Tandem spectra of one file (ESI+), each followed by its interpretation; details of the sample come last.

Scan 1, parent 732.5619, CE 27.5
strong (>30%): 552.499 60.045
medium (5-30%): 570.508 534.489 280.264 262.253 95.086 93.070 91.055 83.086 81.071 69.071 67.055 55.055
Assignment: Ion C40H78NO10+, likely [M+H]+ of C40H77NO10; structure open. Estimated probability 0.96.
Fragment ions: m/z 552.499 C34H66NO4+ | m/z 534.489 C34H64NO3+ | m/z 280.264 C18H34NO+ | m/z 262.253 C18H32N+ | m/z 95.086 C7H11+ | m/z 93.070 C7H9+ | m/z 91.055 C7H7+ | m/z 83.086 C6H11+ | m/z 81.071 C6H9+ | m/z 69.071 C5H9+ | m/z 67.055 C5H7+ | m/z 60.045 C2H6NO+ | m/z 55.055 C4H7+

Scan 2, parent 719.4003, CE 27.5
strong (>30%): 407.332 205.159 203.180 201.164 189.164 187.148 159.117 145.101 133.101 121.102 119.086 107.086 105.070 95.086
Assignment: Ion formula C39H59O12+; adduct and structure open. Estimated probability 0.93.
Fragment ions: m/z 407.332 C29H43O+ | m/z 205.159 C14H21O+ | m/z 203.180 C15H23+ | m/z 201.164 C15H21+ | m/z 189.164 C14H21+ | m/z 187.148 C14H19+ | m/z 159.117 C12H15+ | m/z 145.101 C11H13+ | m/z 133.101 C10H13+ | m/z 121.102 C9H13+ | m/z 119.086 C9H11+ | m/z 107.086 C8H11+ | m/z 105.070 C8H9+ | m/z 95.086 C7H11+

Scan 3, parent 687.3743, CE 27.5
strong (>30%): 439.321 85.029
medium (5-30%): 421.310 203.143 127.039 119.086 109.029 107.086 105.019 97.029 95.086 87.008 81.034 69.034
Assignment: Ion formula C38H55O11+; adduct and structure open. Estimated probability 0.96.
Fragment ions: m/z 439.321 C29H43O3+ | m/z 203.143 C14H19O+ | m/z 127.039 C6H7O3+ | m/z 119.086 C9H11+ | m/z 109.029 C6H5O2+ | m/z 107.086 C8H11+ | m/z 105.019 C3H5O4+ | m/z 97.029 C5H5O2+ | m/z 95.086 C7H11+ | m/z 87.008 C3H3O3+ | m/z 85.029 C4H5O2+ | m/z 81.034 C5H5O+ | m/z 69.034 C4H5O+

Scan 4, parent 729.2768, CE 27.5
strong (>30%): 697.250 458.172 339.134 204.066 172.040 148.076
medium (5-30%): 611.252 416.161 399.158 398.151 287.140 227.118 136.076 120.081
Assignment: Tentative: Sao-PxB (C38H40N4O11, [M+H]+), C=CC1=C(C)C(=Cc2[nH]c(C3c4[nH]c(Cc5[nH]c(C=O)c(C)c5CCOC(=O)CC(=O)O)c(C)c4C(=O)C3C(=O)OC)c(CCC(=O)O)c2C)NC1=O, or a close isomer.
Fragment ions: m/z 697.250 C37H37N4O10+ loss of CH4O | m/z 458.172 C26H24N3O5+ | m/z 416.161 C24H22N3O4+ | m/z 399.158 C24H21N3O3+• | m/z 398.151 C24H20N3O3+ | m/z 339.134 C19H19N2O4+ | m/z 287.140 C16H19N2O3+ | m/z 227.118 C14H15N2O+ | m/z 204.066 C11H10NO3+ | m/z 172.040 C10H6NO2+ | m/z 148.076 C9H10NO+ | m/z 136.076 C8H10NO+

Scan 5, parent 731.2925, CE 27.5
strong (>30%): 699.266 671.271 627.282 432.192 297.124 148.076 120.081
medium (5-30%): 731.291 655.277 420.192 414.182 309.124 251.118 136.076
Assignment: Ion C38H43N4O11+, likely [M+H]+ of C38H42N4O11; structure open. Likely class: Tetrapyrroles and derivatives. Estimated probability 0.98.
Fragment ions: m/z 731.291 C38H43N4O11+ precursor | m/z 699.266 C37H39N4O10+ loss of CH4O | m/z 671.271 C36H39N4O9+ loss of C2H4O2 | m/z 655.277 C36H39N4O8+ loss of C2H4O3 | m/z 432.192 C25H26N3O4+ | m/z 420.192 C24H26N3O4+ | m/z 414.182 C25H24N3O3+ | m/z 309.124 C18H17N2O3+ | m/z 297.124 C17H17N2O3+ | m/z 251.118 C16H15N2O+ | m/z 148.076 C9H10NO+ | m/z 136.076 C8H10NO+ | m/z 120.081 C8H10N+

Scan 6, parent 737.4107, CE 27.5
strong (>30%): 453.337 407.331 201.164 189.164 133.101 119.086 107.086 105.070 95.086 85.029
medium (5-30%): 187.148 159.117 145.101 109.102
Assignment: Ion C39H61O13+, likely [M+H]+ of C39H60O13; structure open. Estimated probability 0.97.
Fragment ions: m/z 453.337 C30H45O3+ | m/z 407.331 C29H43O+ | m/z 201.164 C15H21+ | m/z 189.164 C14H21+ | m/z 187.148 C14H19+ | m/z 159.117 C12H15+ | m/z 145.101 C11H13+ | m/z 133.101 C10H13+ | m/z 119.086 C9H11+ | m/z 109.102 C8H13+ | m/z 107.086 C8H11+ | m/z 105.070 C8H9+ | m/z 95.086 C7H11+ | m/z 85.029 C4H5O2+

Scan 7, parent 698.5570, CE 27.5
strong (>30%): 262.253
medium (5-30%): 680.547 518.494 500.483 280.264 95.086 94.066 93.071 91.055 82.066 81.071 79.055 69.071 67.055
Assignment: Ion C40H76NO8+, likely [M+H]+ of C40H75NO8; structure open. Likely class: Sphingolipids. Estimated probability 0.98.
Fragment ions: m/z 680.547 C40H74NO7+ loss of H2O | m/z 518.494 C34H64NO2+ | m/z 500.483 C34H62NO+ | m/z 280.264 C18H34NO+ | m/z 262.253 C18H32N+ | m/z 95.086 C7H11+ | m/z 94.066 C6H8N+ | m/z 93.071 C7H9+ | m/z 91.055 C7H7+ | m/z 82.066 C5H8N+ | m/z 81.071 C6H9+ | m/z 79.055 C6H7+ | m/z 69.071 C5H9+ | m/z 67.055 C5H7+

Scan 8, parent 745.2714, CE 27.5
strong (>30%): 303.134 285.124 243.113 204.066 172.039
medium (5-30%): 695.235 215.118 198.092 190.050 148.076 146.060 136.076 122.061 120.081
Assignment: Ion C38H41N4O12+, likely [M+H]+ of C38H40N4O12; structure open. Likely class: Tetrapyrroles and derivatives. Estimated probability 0.91.
Fragment ions: m/z 695.235 C37H35N4O10+ loss of CH6O2 | m/z 303.134 C16H19N2O4+ | m/z 285.124 C16H17N2O3+ | m/z 243.113 C14H15N2O2+ | m/z 215.118 C13H15N2O+ | m/z 204.066 C11H10NO3+ | m/z 198.092 C13H12NO+ | m/z 190.050 C10H8NO3+ | m/z 172.039 C10H6NO2+ | m/z 148.076 C9H10NO+ | m/z 146.060 C9H8NO+ | m/z 136.076 C8H10NO+ | m/z 122.061 C7H8NO+ | m/z 120.081 C8H10N+
Chance of each structure: 0.18 COC(=O)C1C(=O)c2c([nH]c(Cc3[nH]c(C=O)c(C)c3CCOC(=O)CC(=O)O)c2C)C1c1[nH]c(C=C2NC(=O)C(C3CO3)=C2C)c(C)c1CCC(=O)O as [M+H]+ (in silico) | 0.04 COC(=O)C1C(=O)c2c([nH]c(Cc3[nH]c(C=O)c(C)c3CCOC(=O)CC(=O)O)c2C)C1c1[nH]c(C=C2NC(=O)C(C(O)CO)=C2C)c(C)c1CCC(=O)O as [M+H-H2O]+ | 0.78 not listed

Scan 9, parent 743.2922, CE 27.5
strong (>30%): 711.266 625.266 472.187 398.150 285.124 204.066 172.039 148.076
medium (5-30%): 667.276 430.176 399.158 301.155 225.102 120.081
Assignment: Tentative composition C39H43N4O11+. Estimated probability 0.81.
Fragment ions: m/z 711.266 C38H39N4O10+ loss of CH4O | m/z 472.187 C27H26N3O5+ | m/z 430.176 C25H24N3O4+ | m/z 399.158 C24H21N3O3+• | m/z 398.150 C24H20N3O3+ | m/z 301.155 C17H21N2O3+ | m/z 285.124 C16H17N2O3+ | m/z 225.102 C14H13N2O+ | m/z 204.066 C11H10NO3+ | m/z 172.039 C10H6NO2+ | m/z 148.076 C9H10NO+ | m/z 120.081 C8H10N+

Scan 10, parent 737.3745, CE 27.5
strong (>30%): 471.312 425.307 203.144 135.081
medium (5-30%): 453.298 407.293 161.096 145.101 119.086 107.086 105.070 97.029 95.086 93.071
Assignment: Ion C38H57O14+, likely [M+H]+ of C38H56O14; structure open. Estimated probability 0.97.
Fragment ions: m/z 471.312 C29H43O5+ | m/z 425.307 C28H41O3+ | m/z 203.144 C14H19O+ | m/z 161.096 C11H13O+ | m/z 145.101 C11H13+ | m/z 135.081 C9H11O+ | m/z 119.086 C9H11+ | m/z 107.086 C8H11+ | m/z 105.070 C8H9+ | m/z 97.029 C5H5O2+ | m/z 95.086 C7H11+ | m/z 93.071 C7H9+

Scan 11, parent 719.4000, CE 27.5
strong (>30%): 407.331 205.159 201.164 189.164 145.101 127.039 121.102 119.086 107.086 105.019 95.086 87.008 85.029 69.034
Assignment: Ion formula C39H59O12+; adduct and structure open. Estimated probability 0.93.
Fragment ions: m/z 407.331 C29H43O+ | m/z 205.159 C14H21O+ | m/z 201.164 C15H21+ | m/z 189.164 C14H21+ | m/z 145.101 C11H13+ | m/z 127.039 C6H7O3+ | m/z 121.102 C9H13+ | m/z 119.086 C9H11+ | m/z 107.086 C8H11+ | m/z 105.019 C3H5O4+ | m/z 95.086 C7H11+ | m/z 87.008 C3H3O3+ | m/z 85.029 C4H5O2+ | m/z 69.034 C4H5O+

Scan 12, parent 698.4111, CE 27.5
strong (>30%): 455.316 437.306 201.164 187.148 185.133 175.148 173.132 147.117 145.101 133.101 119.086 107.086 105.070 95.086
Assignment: Ion C36H60NO12+, likely [M+NH4]+ of C36H56O12; structure open. Estimated probability 1.00.
Fragment ions: m/z 455.316 C29H43O4+ | m/z 201.164 C15H21+ | m/z 187.148 C14H19+ | m/z 185.133 C14H17+ | m/z 175.148 C13H19+ | m/z 173.132 C13H17+ | m/z 147.117 C11H15+ | m/z 145.101 C11H13+ | m/z 133.101 C10H13+ | m/z 119.086 C9H11+ | m/z 107.086 C8H11+ | m/z 105.070 C8H9+ | m/z 95.086 C7H11+

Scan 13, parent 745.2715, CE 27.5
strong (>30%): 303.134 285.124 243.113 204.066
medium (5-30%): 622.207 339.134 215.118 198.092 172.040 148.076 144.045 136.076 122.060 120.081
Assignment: Ion C38H41N4O12+, likely [M+H]+ of C38H40N4O12; structure open. Estimated probability 0.93.
Fragment ions: m/z 339.134 C19H19N2O4+ | m/z 303.134 C16H19N2O4+ | m/z 285.124 C16H17N2O3+ | m/z 243.113 C14H15N2O2+ | m/z 215.118 C13H15N2O+ | m/z 204.066 C11H10NO3+ | m/z 198.092 C13H12NO+ | m/z 172.040 C10H6NO2+ | m/z 148.076 C9H10NO+ | m/z 144.045 C9H6NO+ | m/z 136.076 C8H10NO+ | m/z 122.060 C7H8NO+ | m/z 120.081 C8H10N+
Chance of each structure: 0.18 COC(=O)C1C(=O)c2c([nH]c(Cc3[nH]c(C=O)c(C)c3CCOC(=O)CC(=O)O)c2C)C1c1[nH]c(C=C2NC(=O)C(C3CO3)=C2C)c(C)c1CCC(=O)O as [M+H]+ (in silico) | 0.04 COC(=O)C1C(=O)c2c([nH]c(Cc3[nH]c(C=O)c(C)c3CCOC(=O)CC(=O)O)c2C)C1c1[nH]c(C=C2NC(=O)C(C(O)CO)=C2C)c(C)c1CCC(=O)O as [M+H-H2O]+ | 0.78 not listed

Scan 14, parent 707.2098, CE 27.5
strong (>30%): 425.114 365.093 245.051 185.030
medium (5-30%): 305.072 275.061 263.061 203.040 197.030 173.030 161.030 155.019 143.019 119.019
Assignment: No confident match or formula.

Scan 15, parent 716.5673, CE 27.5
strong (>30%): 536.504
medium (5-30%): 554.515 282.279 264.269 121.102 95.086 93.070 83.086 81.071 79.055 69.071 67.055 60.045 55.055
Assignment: Ion formula C40H78NO9+; adduct and structure open. Estimated probability 0.99.
Fragment ions: m/z 554.515 C34H68NO4+ | m/z 536.504 C34H66NO3+ | m/z 282.279 C18H36NO+ | m/z 264.269 C18H34N+ | m/z 121.102 C9H13+ | m/z 95.086 C7H11+ | m/z 93.070 C7H9+ | m/z 83.086 C6H11+ | m/z 81.071 C6H9+ | m/z 79.055 C6H7+ | m/z 69.071 C5H9+ | m/z 67.055 C5H7+ | m/z 60.045 C2H6NO+ | m/z 55.055 C4H7+

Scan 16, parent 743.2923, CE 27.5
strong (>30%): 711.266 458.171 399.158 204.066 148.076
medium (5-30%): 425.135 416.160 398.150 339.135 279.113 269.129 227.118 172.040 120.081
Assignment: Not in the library, but it fragments like Sao-PxB (C=CC1=C(C)C(=Cc2[nH]c(C3c4[nH]c(Cc5[nH]c(C=O)c(C)c5CCOC(=O)CC(=O)O)c(C)c4C(=O)C3C(=O)OC)c(CCC(=O)O)c2C)NC1=O) offset by +14.0157 = +CH2. Ion C39H43N4O11+, neutral C39H42N4O11. The link is tentative.
Fragment ions: m/z 711.266 C38H39N4O10+ loss of CH4O | m/z 458.171 C26H24N3O5+ | m/z 425.135 C22H21N2O7+ | m/z 416.160 C24H22N3O4+ | m/z 399.158 C24H21N3O3+• | m/z 398.150 C24H20N3O3+ | m/z 339.135 C19H19N2O4+ | m/z 279.113 C17H15N2O2+ | m/z 269.129 C16H17N2O2+ | m/z 227.118 C14H15N2O+ | m/z 204.066 C11H10NO3+ | m/z 172.040 C10H6NO2+ | m/z 148.076 C9H10NO+

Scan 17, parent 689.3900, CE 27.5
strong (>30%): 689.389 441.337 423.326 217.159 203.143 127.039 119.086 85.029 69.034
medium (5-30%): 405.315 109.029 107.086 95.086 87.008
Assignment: Ion formula C38H57O11+; adduct and structure open. Estimated probability 0.95.
Fragment ions: m/z 689.389 C38H57O11+ precursor | m/z 441.337 C29H45O3+ | m/z 423.326 C29H43O2+ | m/z 405.315 C29H41O+ | m/z 217.159 C15H21O+ | m/z 203.143 C14H19O+ | m/z 127.039 C6H7O3+ | m/z 119.086 C9H11+ | m/z 109.029 C6H5O2+ | m/z 107.086 C8H11+ | m/z 95.086 C7H11+ | m/z 87.008 C3H3O3+ | m/z 85.029 C4H5O2+ | m/z 69.034 C4H5O+

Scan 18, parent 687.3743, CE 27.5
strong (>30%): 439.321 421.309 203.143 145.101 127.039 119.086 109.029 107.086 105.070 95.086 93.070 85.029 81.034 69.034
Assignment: Ion formula C38H55O11+; adduct and structure open. Estimated probability 0.96.
Fragment ions: m/z 439.321 C29H43O3+ | m/z 203.143 C14H19O+ | m/z 145.101 C11H13+ | m/z 127.039 C6H7O3+ | m/z 119.086 C9H11+ | m/z 109.029 C6H5O2+ | m/z 107.086 C8H11+ | m/z 105.070 C8H9+ | m/z 95.086 C7H11+ | m/z 93.070 C7H9+ | m/z 85.029 C4H5O2+ | m/z 81.034 C5H5O+ | m/z 69.034 C4H5O+

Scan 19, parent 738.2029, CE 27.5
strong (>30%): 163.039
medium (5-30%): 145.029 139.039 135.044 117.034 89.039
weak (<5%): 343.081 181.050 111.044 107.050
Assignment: Ion C36H36NO16+, likely [M+NH4]+ of C36H32O16; structure open. Estimated probability 1.00.
Fragment ions: m/z 181.050 C9H9O4+ | m/z 163.039 C9H7O3+ | m/z 145.029 C9H5O2+ | m/z 139.039 C7H7O3+ | m/z 135.044 C8H7O2+ | m/z 117.034 C8H5O+ | m/z 111.044 C6H7O2+ | m/z 89.039 C7H5+
Chance of each structure for C36H32O16 [M+NH4]+: 0.19 O=C(O)C(Cc1ccc(O)c(O)c1)OC(=O)C1C(c2ccc(O)c(O)c2)C(C(=O)OC(Cc2ccc(O)c(O)c2)C(=O)O)C1c1ccc(O)c(O)c1 | 0.15 Sagerinic acid, O=C(O)C(Cc1ccc(O)c(O)c1)OC(=O)C1C(C(=O)OC(Cc2ccc(O)c(O)c2)C(=O)O)C(c2ccc(O)c(O)c2)C1c1ccc(O)c(O)c1 | 0.66 not listed

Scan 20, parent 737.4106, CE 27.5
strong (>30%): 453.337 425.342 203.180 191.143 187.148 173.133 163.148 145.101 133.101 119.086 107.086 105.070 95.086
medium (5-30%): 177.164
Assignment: Ion C39H61O13+, likely [M+H]+ of C39H60O13; structure open. Estimated probability 0.95.
Fragment ions: m/z 453.337 C30H45O3+ | m/z 425.342 C29H45O2+ | m/z 203.180 C15H23+ | m/z 191.143 C13H19O+ | m/z 187.148 C14H19+ | m/z 177.164 C13H21+ | m/z 173.133 C13H17+ | m/z 163.148 C12H19+ | m/z 145.101 C11H13+ | m/z 133.101 C10H13+ | m/z 119.086 C9H11+ | m/z 107.086 C8H11+ | m/z 105.070 C8H9+ | m/z 95.086 C7H11+

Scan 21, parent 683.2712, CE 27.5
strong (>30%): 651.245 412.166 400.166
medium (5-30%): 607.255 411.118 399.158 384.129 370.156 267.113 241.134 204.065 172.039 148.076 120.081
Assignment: Ion C37H39N4O9+, likely [M+H]+ of C37H38N4O9; structure open. Estimated probability 0.99.
Fragment ions: m/z 651.245 C36H35N4O8+ loss of CH4O | m/z 607.255 C35H35N4O6+ loss of C2H4O3 | m/z 412.166 C25H22N3O3+ | m/z 400.166 C24H22N3O3+ | m/z 399.158 C24H21N3O3+• | m/z 370.156 C23H20N3O2+ | m/z 267.113 C16H15N2O2+ | m/z 241.134 C15H17N2O+ | m/z 204.065 C11H10NO3+ | m/z 172.039 C10H6NO2+ | m/z 148.076 C9H10NO+ | m/z 120.081 C8H10N+

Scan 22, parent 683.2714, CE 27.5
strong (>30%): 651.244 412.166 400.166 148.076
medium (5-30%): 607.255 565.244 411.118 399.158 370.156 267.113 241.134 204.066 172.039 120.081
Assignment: Ion C37H39N4O9+, likely [M+H]+ of C37H38N4O9; structure open. Estimated probability 0.99.
Fragment ions: m/z 607.255 C35H35N4O6+ loss of C2H4O3 | m/z 412.166 C25H22N3O3+ | m/z 400.166 C24H22N3O3+ | m/z 399.158 C24H21N3O3+• | m/z 370.156 C23H20N3O2+ | m/z 267.113 C16H15N2O2+ | m/z 241.134 C15H17N2O+ | m/z 204.066 C11H10NO3+ | m/z 172.039 C10H6NO2+ | m/z 148.076 C9H10NO+ | m/z 120.081 C8H10N+

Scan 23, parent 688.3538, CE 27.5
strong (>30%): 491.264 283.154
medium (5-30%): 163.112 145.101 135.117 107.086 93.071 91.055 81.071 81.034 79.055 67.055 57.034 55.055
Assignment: Ion C33H54NO14+, likely [M+NH4]+ of C33H50O14; structure open. Estimated probability 0.94.
Fragment ions: m/z 491.264 C27H39O8+ | m/z 283.154 C15H23O5+ | m/z 163.112 C11H15O+ | m/z 145.101 C11H13+ | m/z 135.117 C10H15+ | m/z 107.086 C8H11+ | m/z 93.071 C7H9+ | m/z 91.055 C7H7+ | m/z 81.071 C6H9+ | m/z 81.034 C5H5O+ | m/z 79.055 C6H7+ | m/z 67.055 C5H7+ | m/z 57.034 C3H5O+ | m/z 55.055 C4H7+

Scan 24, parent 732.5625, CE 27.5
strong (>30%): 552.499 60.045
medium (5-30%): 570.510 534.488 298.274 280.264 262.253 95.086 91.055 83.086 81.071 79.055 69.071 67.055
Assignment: Ion C40H78NO10+, likely [M+H]+ of C40H77NO10; structure open. Estimated probability 0.97.
Fragment ions: m/z 570.510 C34H68NO5+ | m/z 552.499 C34H66NO4+ | m/z 534.488 C34H64NO3+ | m/z 298.274 C18H36NO2+ | m/z 280.264 C18H34NO+ | m/z 262.253 C18H32N+ | m/z 95.086 C7H11+ | m/z 91.055 C7H7+ | m/z 83.086 C6H11+ | m/z 81.071 C6H9+ | m/z 79.055 C6H7+ | m/z 69.071 C5H9+ | m/z 67.055 C5H7+ | m/z 60.045 C2H6NO+

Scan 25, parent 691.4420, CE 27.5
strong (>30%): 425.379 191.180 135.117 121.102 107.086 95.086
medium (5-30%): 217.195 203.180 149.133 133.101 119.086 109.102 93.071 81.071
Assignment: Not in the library, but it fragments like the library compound (C=C(C)C(O)CCC(C)(O)C1(O)CCC2(C)C1C(OC(C)=O)CC1C3(C)CCC(OC(=O)CC(=O)O)C(C)(C)C3CCC12C) offset by +70.0419 = +C4H6O. So [M+H]+ of C39H62O10. The scaffold is a hypothesis.
Fragment ions: m/z 191.180 C14H23+ | m/z 149.133 C11H17+ | m/z 135.117 C10H15+ | m/z 133.101 C10H13+ | m/z 121.102 C9H13+ | m/z 119.086 C9H11+ | m/z 109.102 C8H13+ | m/z 107.086 C8H11+ | m/z 95.086 C7H11+ | m/z 93.071 C7H9+ | m/z 81.071 C6H9+

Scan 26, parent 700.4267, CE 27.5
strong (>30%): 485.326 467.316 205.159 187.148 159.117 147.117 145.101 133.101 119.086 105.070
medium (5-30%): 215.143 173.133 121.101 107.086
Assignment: C36H58O12, [M+NH4]+: C1(C)(CO)C(O)C(O)CC2(C)C1C(O)CC1(C)C2CC=C2C3C(O)C(C)(C)CCC3(C(=O)OC3OC(CO)C(O)C(O)C3O)CCC21C or an isomer (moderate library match).
Fragment ions: m/z 187.148 C14H19+ | m/z 173.133 C13H17+ | m/z 159.117 C12H15+ | m/z 147.117 C11H15+ | m/z 145.101 C11H13+ | m/z 133.101 C10H13+ | m/z 121.101 C9H13+ | m/z 119.086 C9H11+ | m/z 107.086 C8H11+ | m/z 105.070 C8H9+

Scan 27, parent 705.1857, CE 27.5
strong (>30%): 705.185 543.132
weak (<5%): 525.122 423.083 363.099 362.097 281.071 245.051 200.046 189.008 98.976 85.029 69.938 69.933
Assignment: No confident match or formula.

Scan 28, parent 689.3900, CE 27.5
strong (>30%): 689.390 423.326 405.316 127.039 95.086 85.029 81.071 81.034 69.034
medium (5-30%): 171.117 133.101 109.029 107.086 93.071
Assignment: Ion formula C38H57O11+; adduct and structure open. Estimated probability 0.95.
Fragment ions: m/z 689.390 C38H57O11+ precursor | m/z 423.326 C29H43O2+ | m/z 405.316 C29H41O+ | m/z 171.117 C13H15+ | m/z 133.101 C10H13+ | m/z 127.039 C6H7O3+ | m/z 109.029 C6H5O2+ | m/z 107.086 C8H11+ | m/z 95.086 C7H11+ | m/z 93.071 C7H9+ | m/z 85.029 C4H5O2+ | m/z 81.071 C6H9+ | m/z 81.034 C5H5O+ | m/z 69.034 C4H5O+

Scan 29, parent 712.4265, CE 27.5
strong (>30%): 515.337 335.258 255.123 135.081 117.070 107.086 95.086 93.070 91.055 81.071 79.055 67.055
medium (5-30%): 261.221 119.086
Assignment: Ion C37H62NO12+, likely [M+NH4]+ of C37H58O12; structure open. Estimated probability 0.94.
Fragment ions: m/z 515.337 C31H47O6+ | m/z 335.258 C21H35O3+ | m/z 261.221 C18H29O+ | m/z 255.123 C13H19O5+ | m/z 135.081 C9H11O+ | m/z 119.086 C9H11+ | m/z 117.070 C9H9+ | m/z 107.086 C8H11+ | m/z 95.086 C7H11+ | m/z 93.070 C7H9+ | m/z 91.055 C7H7+ | m/z 81.071 C6H9+ | m/z 79.055 C6H7+ | m/z 67.055 C5H7+

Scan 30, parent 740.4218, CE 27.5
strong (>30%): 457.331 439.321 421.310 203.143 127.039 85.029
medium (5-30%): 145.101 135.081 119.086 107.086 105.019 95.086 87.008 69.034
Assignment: Ion C38H62NO13+, likely [M+NH4]+ of C38H58O13; structure open. Estimated probability 0.98.
Fragment ions: m/z 457.331 C29H45O4+ | m/z 439.321 C29H43O3+ | m/z 421.310 C29H41O2+ | m/z 203.143 C14H19O+ | m/z 145.101 C11H13+ | m/z 135.081 C9H11O+ | m/z 127.039 C6H7O3+ | m/z 119.086 C9H11+ | m/z 107.086 C8H11+ | m/z 105.019 C3H5O4+ | m/z 95.086 C7H11+ | m/z 87.008 C3H3O3+ | m/z 85.029 C4H5O2+ | m/z 69.034 C4H5O+

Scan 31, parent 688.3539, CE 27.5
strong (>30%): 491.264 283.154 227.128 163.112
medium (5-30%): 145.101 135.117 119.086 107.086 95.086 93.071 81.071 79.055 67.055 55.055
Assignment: Ion C33H54NO14+, likely [M+NH4]+ of C33H50O14; structure open. Estimated probability 0.94.
Fragment ions: m/z 491.264 C27H39O8+ | m/z 283.154 C15H23O5+ | m/z 227.128 C12H19O4+ | m/z 163.112 C11H15O+ | m/z 145.101 C11H13+ | m/z 135.117 C10H15+ | m/z 119.086 C9H11+ | m/z 107.086 C8H11+ | m/z 95.086 C7H11+ | m/z 93.071 C7H9+ | m/z 81.071 C6H9+ | m/z 79.055 C6H7+ | m/z 67.055 C5H7+ | m/z 55.055 C4H7+

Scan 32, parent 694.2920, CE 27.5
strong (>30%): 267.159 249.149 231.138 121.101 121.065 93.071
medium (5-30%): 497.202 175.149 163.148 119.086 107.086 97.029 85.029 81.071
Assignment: The ion is best explained as C30H48NO17+.
Fragment ions: m/z 497.202 C24H33O11+ | m/z 267.159 C15H23O4+ | m/z 249.149 C15H21O3+ | m/z 231.138 C15H19O2+ | m/z 175.149 C13H19+ | m/z 163.148 C12H19+ | m/z 121.101 C9H13+ | m/z 121.065 C8H9O+ | m/z 119.086 C9H11+ | m/z 107.086 C8H11+ | m/z 97.029 C5H5O2+ | m/z 93.071 C7H9+ | m/z 85.029 C4H5O2+ | m/z 81.071 C6H9+

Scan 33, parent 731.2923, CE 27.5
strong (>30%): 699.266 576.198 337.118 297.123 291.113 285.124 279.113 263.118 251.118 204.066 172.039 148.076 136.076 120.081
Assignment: Ion C38H43N4O11+, likely [M+H]+ of C38H42N4O11; structure open. Estimated probability 0.99.
Fragment ions: m/z 699.266 C37H39N4O10+ loss of CH4O | m/z 576.198 C30H30N3O9+ | m/z 337.118 C19H17N2O4+ | m/z 297.123 C17H17N2O3+ | m/z 291.113 C18H15N2O2+ | m/z 285.124 C16H17N2O3+ | m/z 279.113 C17H15N2O2+ | m/z 263.118 C17H15N2O+ | m/z 251.118 C16H15N2O+ | m/z 204.066 C11H10NO3+ | m/z 172.039 C10H6NO2+ | m/z 148.076 C9H10NO+ | m/z 136.076 C8H10NO+ | m/z 120.081 C8H10N+
Chance of each structure for C38H42N4O11 [M+H]+: 0.07 C=CC1=C(C)C(Cc2[nH]c(C3c4[nH]c(Cc5[nH]c(C=O)c(C)c5CCOC(=O)CC(=O)O)c(C)c4C(=O)C3C(=O)OC)c(CCC(=O)O)c2C)NC1=O (in silico) | 0.04 C=CC1=C(C)C(Cc2[nH]c(C3c4[nH]c(Cc5[nH]c(C=O)c(C)c5CCOC(=O)CC(=O)OC)c(C)c4C(=O)C3C(=O)O)c(CCC(=O)O)c2C)NC1=O (in silico) | 0.89 not listed

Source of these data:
Source given for the study: Perilla frutescens
Instrument: Q Exactive
Dataset: Reference metabolome of Perilla frutescens, several tissues, redundant spectra removed
